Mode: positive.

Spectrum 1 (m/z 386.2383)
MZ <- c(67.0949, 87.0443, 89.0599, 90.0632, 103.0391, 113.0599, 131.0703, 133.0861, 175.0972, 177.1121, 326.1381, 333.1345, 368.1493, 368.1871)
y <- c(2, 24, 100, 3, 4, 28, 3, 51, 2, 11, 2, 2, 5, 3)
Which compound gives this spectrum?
Ion C16H36NO9+, likely [M+NH4]+ of C16H32O9; structure open. (p = 0.97). Eluted at 747 s.
Peak assignments: 87.0443 = C4H7O2+; 89.0599 = C4H9O2+; 103.0391 = C4H7O3+; 113.0599 = C6H9O2+; 133.0861 = C6H13O3+; 177.1121 = C8H17O4+

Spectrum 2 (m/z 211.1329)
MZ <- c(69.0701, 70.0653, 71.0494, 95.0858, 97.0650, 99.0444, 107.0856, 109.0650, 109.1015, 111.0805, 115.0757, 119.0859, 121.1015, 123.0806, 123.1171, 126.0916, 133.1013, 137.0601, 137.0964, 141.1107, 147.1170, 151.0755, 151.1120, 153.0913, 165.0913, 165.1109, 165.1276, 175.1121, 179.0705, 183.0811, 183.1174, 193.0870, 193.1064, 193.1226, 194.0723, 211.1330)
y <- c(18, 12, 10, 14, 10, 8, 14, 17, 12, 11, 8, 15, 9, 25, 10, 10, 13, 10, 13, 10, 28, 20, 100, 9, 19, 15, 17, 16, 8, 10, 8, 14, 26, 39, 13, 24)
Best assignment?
Precursor ion composition C12H19O3+; no structure assigned. Eluted at 748 s.
Peak assignments: 69.0701 = C5H9+ (C7H10O3 lost); 71.0494 = C4H7O+ (C8H12O2 lost); 95.0858 = C7H11+ (C5H8O3 lost); 97.0650 = C6H9O+ (C6H10O2 lost); 99.0444 = C5H7O2+ (C7H12O lost); 107.0856 = C8H11+ (C4H8O3 lost); 109.0650 = C7H9O+ (C5H10O2 lost); 109.1015 = C8H13+ (C4H6O3 lost); 111.0805 = C7H11O+ (C5H8O2 lost); 115.0757 = C6H11O2+ (C6H8O lost); 119.0859 = C9H11+ (C3H8O3 lost); 121.1015 = C9H13+ (C3H6O3 lost); 123.0806 = C8H11O+ (C4H8O2 lost); 123.1171 = C9H15+ (C3H4O3 lost); 133.1013 = C10H13+ (C2H6O3 lost); 137.0601 = C8H9O2+ (C4H10O lost); 137.0964 = C9H13O+ (C3H6O2 lost); 147.1170 = C11H15+ (CH2O2 + H2O lost); 151.0755 = C9H11O2+ (C3H8O lost); 151.1120 = C10H15O+ (C2H4O2 lost); 153.0913 = C9H13O2+ (C3H6O lost); 165.0913 = C10H13O2+ (C2H6O lost); 165.1276 = C11H17O+ (CH2O2 lost); 175.1121 = C12H15O+ (2 H2O lost); 193.1226 = C12H17O2+ (H2O lost); 211.1330 = precursor

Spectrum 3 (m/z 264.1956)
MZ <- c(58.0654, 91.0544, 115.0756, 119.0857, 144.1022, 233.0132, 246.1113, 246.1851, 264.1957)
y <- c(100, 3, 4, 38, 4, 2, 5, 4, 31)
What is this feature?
Composition C16H26NO2+; not identified further. (p = 1.00). Eluted at 749 s.
Peak assignments: 58.0654 = C3H8N+; 119.0857 = C9H11+ (C7H15NO2 lost); 264.1957 = precursor

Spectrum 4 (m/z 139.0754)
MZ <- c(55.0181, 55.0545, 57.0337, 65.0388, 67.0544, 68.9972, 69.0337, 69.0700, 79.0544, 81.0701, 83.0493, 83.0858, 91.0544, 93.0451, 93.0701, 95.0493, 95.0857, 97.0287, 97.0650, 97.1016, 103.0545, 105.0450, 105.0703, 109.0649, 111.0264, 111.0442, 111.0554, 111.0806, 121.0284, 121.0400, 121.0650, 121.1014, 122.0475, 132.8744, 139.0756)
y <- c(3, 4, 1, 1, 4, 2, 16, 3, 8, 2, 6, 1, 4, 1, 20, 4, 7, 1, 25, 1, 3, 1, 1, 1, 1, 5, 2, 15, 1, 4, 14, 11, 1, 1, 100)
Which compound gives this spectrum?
Ion C8H11O2+, likely [M+H]+ of C8H10O2; structure open. (p = 0.96). Eluted at 750 s.
Peak assignments: 55.0181 = C3H3O+ (C5H8O lost); 55.0545 = C4H7+ (C4H4O2 lost); 57.0337 = C3H5O+ (C5H6O lost); 65.0388 = C5H5+ (C3H6O2 lost); 67.0544 = C5H7+ (C3H4O2 lost); 68.9972 = C3HO2+ (C5H10 lost); 69.0337 = C4H5O+ (C4H6O lost); 69.0700 = C5H9+ (C3H2O2 lost); 79.0544 = C6H7+ (C2H4O2 lost); 81.0701 = C6H9+ (C2H2O2 lost); 83.0493 = C5H7O+ (C3H4O lost); 83.0858 = C6H11+ (C2O2 lost); 91.0544 = C7H7+ (CH4O2 lost); 93.0701 = C7H9+ (CH2O2 lost); 95.0493 = C6H7O+ (C2H4O lost); 95.0857 = C7H11+ (CO2 lost); 97.0287 = C5H5O2+ (C3H6 lost); 97.0650 = C6H9O+ (C2H2O lost); 103.0545 = C8H7+ (2 H2O lost); 109.0649 = C7H9O+ (CH2O lost); 111.0442 = C6H7O2+ (C2H4 lost); 111.0806 = C7H11O+ (CO lost); 121.0650 = C8H9O+ (H2O lost); 139.0756 = precursor

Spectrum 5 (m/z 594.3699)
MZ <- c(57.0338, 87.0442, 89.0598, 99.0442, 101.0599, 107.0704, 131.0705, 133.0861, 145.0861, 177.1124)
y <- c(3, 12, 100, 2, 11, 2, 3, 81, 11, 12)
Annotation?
Ion C25H56NO14+, likely [M+NH4]+ of C25H52O14; structure open. Class: Glycerolipids. (p = 0.97). Eluted at 751 s.
Chance of each structure for C25H52O14 [M+NH4]+: OCCOCCOCCOCCOCCOCCOCC(O)COCCOCCOCCOCCOCCO (in silico) (0.07); OCCOCCOCCOCCOCCOCCOCCOCCOCCOCCOCCOCC(O)CO (in silico) (0.05); COC(O)COCCOCCOCCOCCOCCOCCOCCOCCOCCOCCOCCO (0.04); OCCOCCOCCOCCOCCOCCOCCOCC(O)COCCOCCOCCOCCO (in silico) (0.03); not listed (0.81)
Peak assignments: 87.0442 = C4H7O2+; 89.0598 = C4H9O2+; 101.0599 = C5H9O2+; 133.0861 = C6H13O3+; 145.0861 = C7H13O3+; 177.1124 = C8H17O4+

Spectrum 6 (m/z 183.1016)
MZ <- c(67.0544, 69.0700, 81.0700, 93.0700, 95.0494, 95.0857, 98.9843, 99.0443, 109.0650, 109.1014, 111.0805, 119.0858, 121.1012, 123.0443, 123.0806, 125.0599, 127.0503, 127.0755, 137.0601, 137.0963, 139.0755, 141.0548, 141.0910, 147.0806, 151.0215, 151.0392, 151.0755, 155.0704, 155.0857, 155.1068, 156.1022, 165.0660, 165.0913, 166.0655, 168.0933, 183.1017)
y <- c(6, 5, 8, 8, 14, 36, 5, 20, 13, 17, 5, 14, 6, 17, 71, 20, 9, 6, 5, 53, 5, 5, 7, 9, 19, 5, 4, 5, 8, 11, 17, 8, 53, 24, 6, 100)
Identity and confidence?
Not annotated. Eluted at 752 s.

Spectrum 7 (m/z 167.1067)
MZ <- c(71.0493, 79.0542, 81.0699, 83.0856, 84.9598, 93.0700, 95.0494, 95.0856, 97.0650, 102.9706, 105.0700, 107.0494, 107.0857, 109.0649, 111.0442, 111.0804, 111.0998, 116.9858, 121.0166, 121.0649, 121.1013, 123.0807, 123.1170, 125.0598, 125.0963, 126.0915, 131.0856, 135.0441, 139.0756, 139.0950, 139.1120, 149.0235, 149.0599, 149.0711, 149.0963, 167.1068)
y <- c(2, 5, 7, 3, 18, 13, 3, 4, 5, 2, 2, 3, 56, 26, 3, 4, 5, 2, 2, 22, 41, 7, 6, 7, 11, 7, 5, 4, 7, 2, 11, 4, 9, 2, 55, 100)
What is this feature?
Composition C10H15O2+; not identified further. (p = 1.00). Eluted at 754 s.
Peak assignments: 79.0542 = C6H7+ (C4H8O2 lost); 81.0699 = C6H9+ (C4H6O2 lost); 83.0856 = C6H11+ (C4H4O2 lost); 93.0700 = C7H9+ (C3H6O2 lost); 95.0494 = C6H7O+ (C4H8O lost); 95.0856 = C7H11+ (C3H4O2 lost); 97.0650 = C6H9O+ (C4H6O lost); 105.0700 = C8H9+ (C2H6O2 lost); 107.0494 = C7H7O+ (C3H8O lost); 107.0857 = C8H11+ (C2H4O2 lost); 109.0649 = C7H9O+ (C3H6O lost); 111.0442 = C6H7O2+ (C4H8 lost); 111.0804 = C7H11O+ (C3H4O lost); 121.0649 = C8H9O+ (C2H6O lost); 121.1013 = C9H13+ (CH2O2 lost); 123.0807 = C8H11O+ (C2H4O lost); 123.1170 = C9H15+ (CO2 lost); 125.0598 = C7H9O2+ (C3H6 lost); 125.0963 = C8H13O+ (C2H2O lost); 131.0856 = C10H11+ (2 H2O lost); 139.0756 = C8H11O2+ (C2H4 lost); 139.1120 = C9H15O+ (CO lost); 149.0963 = C10H13O+ (H2O lost); 167.1068 = precursor

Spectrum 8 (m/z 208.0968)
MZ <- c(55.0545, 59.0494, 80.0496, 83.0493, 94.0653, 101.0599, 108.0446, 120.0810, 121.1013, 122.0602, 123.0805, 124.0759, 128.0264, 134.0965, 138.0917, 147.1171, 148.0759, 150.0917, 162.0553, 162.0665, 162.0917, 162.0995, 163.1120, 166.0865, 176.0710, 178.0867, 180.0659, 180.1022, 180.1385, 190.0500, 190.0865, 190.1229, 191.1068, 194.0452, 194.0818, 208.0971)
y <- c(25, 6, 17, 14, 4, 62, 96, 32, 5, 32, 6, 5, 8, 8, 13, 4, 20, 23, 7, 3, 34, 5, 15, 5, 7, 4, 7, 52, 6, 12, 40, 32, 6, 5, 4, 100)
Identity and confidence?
Composition C11H14NO3+; not identified further. (p = 0.98). Eluted at 755 s.
Chance of each structure: 5-[2-formyl-5-(hydroxymethyl)pyrrol-1-yl]pentanoic acid, O=Cc1ccc(CO)n1CCCCC(=O)O as [M+H-H2O]+ (in silico) (0.13); CC(C)C1C(=O)OCc2ccc(C=O)n21 as [M+H]+ (0.07); not listed (0.80)
Peak assignments: 55.0545 = C4H7+ (C7H7NO3 lost); 59.0494 = C3H7O+ (C8H7NO2 lost); 80.0496 = C5H6N+ (C6H8O3 lost); 83.0493 = C5H7O+ (C6H7NO2 lost); 94.0653 = C6H8N+ (C5H6O3 lost); 101.0599 = C5H9O2+ (C6H5NO lost); 108.0446 = C6H6NO+ (C5H8O2 lost); 120.0810 = C8H10N+ (C3H4O3 lost); 121.1013 = C9H13+ (C2HNO3 lost); 122.0602 = C7H8NO+ (C4H6O2 lost); 123.0805 = C8H11O+ (C3H3NO2 lost); 124.0759 = C7H10NO+ (C4H4O2 lost); 134.0965 = C9H12N+ (C2H2O3 lost); 138.0917 = C8H12NO+ (C3H2O2 lost); 148.0759 = C9H10NO+ (C2H4O2 lost); 150.0917 = C9H12NO+ (C2H2O2 lost); 162.0553 = C9H8NO2+ (C2H6O lost); 162.0917 = C10H12NO+ (CH2O2 lost); 166.0865 = C9H12NO2+ (C2H2O lost); 176.0710 = C10H10NO2+ (CH4O lost); 178.0867 = C10H12NO2+ (CH2O lost); 180.0659 = C9H10NO3+ (C2H4 lost); 180.1022 = C10H14NO2+ (CO lost); 190.0865 = C11H12NO2+ (H2O lost); 194.0818 = C10H12NO3+ (CH2 lost); 208.0971 = precursor

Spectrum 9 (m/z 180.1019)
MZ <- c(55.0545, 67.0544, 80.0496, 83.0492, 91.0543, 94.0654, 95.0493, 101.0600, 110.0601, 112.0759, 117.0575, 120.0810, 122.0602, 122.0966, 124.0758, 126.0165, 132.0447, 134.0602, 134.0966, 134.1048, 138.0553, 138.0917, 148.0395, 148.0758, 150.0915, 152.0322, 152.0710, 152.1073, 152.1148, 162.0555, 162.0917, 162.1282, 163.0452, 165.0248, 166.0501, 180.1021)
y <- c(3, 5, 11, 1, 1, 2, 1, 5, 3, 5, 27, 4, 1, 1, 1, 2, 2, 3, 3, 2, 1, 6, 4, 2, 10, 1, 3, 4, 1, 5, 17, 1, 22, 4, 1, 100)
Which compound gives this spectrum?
Composition C10H14NO2+; not identified further. Possibly formed in the source. (p = 0.99). Eluted at 756 s.
Peak assignments: 55.0545 = C4H7+ (C6H7NO2 lost); 67.0544 = C5H7+ (C5H7NO2 lost); 80.0496 = C5H6N+ (C5H8O2 lost); 83.0492 = C5H7O+ (C5H7NO lost); 94.0654 = C6H8N+ (C4H6O2 lost); 95.0493 = C6H7O+ (C4H7NO lost); 101.0600 = C5H9O2+ (C5H5N lost); 110.0601 = C6H8NO+ (C4H6O lost); 112.0759 = C6H10NO+ (C4H4O lost); 117.0575 = C8H7N+•; 120.0810 = C8H10N+ (C2H4O2 lost); 122.0602 = C7H8NO+ (C3H6O lost); 122.0966 = C8H12N+ (C2H2O2 lost); 132.0447 = C8H6NO+ (C2H8O lost); 134.0602 = C8H8NO+ (C2H6O lost); 134.0966 = C9H12N+ (CH2O2 lost); 138.0553 = C7H8NO2+ (C3H6 lost); 138.0917 = C8H12NO+ (C2H2O lost); 148.0758 = C9H10NO+ (CH4O lost); 150.0915 = C9H12NO+ (CH2O lost); 152.0710 = C8H10NO2+ (C2H4 lost); 152.1073 = C9H14NO+ (CO lost); 162.0917 = C10H12NO+ (H2O lost); 180.1021 = precursor

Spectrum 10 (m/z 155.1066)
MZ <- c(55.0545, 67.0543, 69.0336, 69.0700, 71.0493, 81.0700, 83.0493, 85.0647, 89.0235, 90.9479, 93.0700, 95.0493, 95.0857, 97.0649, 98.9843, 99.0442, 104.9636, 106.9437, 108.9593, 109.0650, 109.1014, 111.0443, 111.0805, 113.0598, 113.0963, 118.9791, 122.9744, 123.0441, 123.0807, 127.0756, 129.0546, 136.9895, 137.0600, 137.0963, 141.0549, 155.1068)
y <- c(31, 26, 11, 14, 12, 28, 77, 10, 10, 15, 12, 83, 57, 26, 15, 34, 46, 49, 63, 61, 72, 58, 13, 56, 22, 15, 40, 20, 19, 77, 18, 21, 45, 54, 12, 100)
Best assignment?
Composition C9H15O2+; not identified further. (p = 1.00). Eluted at 760 s.
Peak assignments: 55.0545 = C4H7+ (C5H8O2 lost); 67.0543 = C5H7+ (C4H8O2 lost); 69.0336 = C4H5O+ (C5H10O lost); 69.0700 = C5H9+ (C4H6O2 lost); 71.0493 = C4H7O+ (C5H8O lost); 81.0700 = C6H9+ (C3H6O2 lost); 83.0493 = C5H7O+ (C4H8O lost); 85.0647 = C5H9O+ (C4H6O lost); 93.0700 = C7H9+ (C2H6O2 lost); 95.0493 = C6H7O+ (C3H8O lost); 95.0857 = C7H11+ (C2H4O2 lost); 97.0649 = C6H9O+ (C3H6O lost); 99.0442 = C5H7O2+ (C4H8 lost); 109.0650 = C7H9O+ (C2H6O lost); 109.1014 = C8H13+ (CH2O2 lost); 111.0443 = C6H7O2+ (C3H8 lost); 111.0805 = C7H11O+ (C2H4O lost); 113.0598 = C6H9O2+ (C3H6 lost); 113.0963 = C7H13O+ (C2H2O lost); 123.0807 = C8H11O+ (CH4O lost); 127.0756 = C7H11O2+ (C2H4 lost); 137.0963 = C9H13O+ (H2O lost); 155.1068 = precursor

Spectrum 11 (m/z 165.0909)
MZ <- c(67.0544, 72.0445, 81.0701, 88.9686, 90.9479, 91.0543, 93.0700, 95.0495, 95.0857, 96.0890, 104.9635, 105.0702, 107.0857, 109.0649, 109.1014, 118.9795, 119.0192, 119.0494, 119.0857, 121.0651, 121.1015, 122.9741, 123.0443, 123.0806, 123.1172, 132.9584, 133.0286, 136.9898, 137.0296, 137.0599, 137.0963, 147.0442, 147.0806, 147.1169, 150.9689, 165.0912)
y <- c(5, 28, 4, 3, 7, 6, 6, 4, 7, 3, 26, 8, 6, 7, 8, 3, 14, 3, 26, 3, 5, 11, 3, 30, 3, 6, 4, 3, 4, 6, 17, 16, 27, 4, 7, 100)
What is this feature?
Composition C10H13O2+; not identified further. (p = 1.00). Eluted at 762 s.
Peak assignments: 67.0544 = C5H7+ (C5H6O2 lost); 81.0701 = C6H9+ (C4H4O2 lost); 91.0543 = C7H7+ (C3H6O2 lost); 93.0700 = C7H9+ (C3H4O2 lost); 95.0495 = C6H7O+ (C4H6O lost); 95.0857 = C7H11+ (C3H2O2 lost); 105.0702 = C8H9+ (C2H4O2 lost); 107.0857 = C8H11+ (C2H2O2 lost); 109.0649 = C7H9O+ (C3H4O lost); 109.1014 = C8H13+ (C2O2 lost); 119.0494 = C8H7O+ (C2H6O lost); 119.0857 = C9H11+ (CH2O2 lost); 121.0651 = C8H9O+ (C2H4O lost); 121.1015 = C9H13+ (CO2 lost); 123.0443 = C7H7O2+ (C3H6 lost); 123.0806 = C8H11O+ (C2H2O lost); 137.0599 = C8H9O2+ (C2H4 lost); 137.0963 = C9H13O+ (CO lost); 147.0806 = C10H11O+ (H2O lost); 165.0912 = precursor

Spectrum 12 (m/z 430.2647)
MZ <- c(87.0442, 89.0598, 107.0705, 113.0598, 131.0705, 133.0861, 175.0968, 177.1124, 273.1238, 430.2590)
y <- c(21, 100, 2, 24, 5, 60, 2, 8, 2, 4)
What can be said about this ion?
Ion C18H40NO10+, likely [M+NH4]+ of C18H36O10; structure open. Class: Organooxygen compounds. (p = 0.97). Eluted at 764 s.
Chance of each structure for C18H36O10 [M+NH4]+: COC(=O)CCOCCOCCOCCOCCOCCOCCOCCO (0.10); O=C(O)CCCOCCOCCOCCOCCOCCOCCOCCO (in silico) (0.06); CC(=O)C(O)COCCOCCOCCOCCOCCOCCOCCO (in silico) (0.03); not listed (0.81)
Peak assignments: 87.0442 = C4H7O2+; 89.0598 = C4H9O2+; 113.0598 = C6H9O2+; 131.0705 = C6H11O3+; 133.0861 = C6H13O3+; 177.1124 = C8H17O4+

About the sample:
Acquired on: Q Exactive HF
Preparation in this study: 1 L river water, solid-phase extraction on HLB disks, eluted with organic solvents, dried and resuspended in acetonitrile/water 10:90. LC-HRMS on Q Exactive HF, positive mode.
Run details: extract: solid-phase extraction (HLB disk), acetonitrile/water 10:90; material: river surface water; setting: river, Luxembourg monitoring; method: LC-HRMS Q Exactive HF, positive mode
Title: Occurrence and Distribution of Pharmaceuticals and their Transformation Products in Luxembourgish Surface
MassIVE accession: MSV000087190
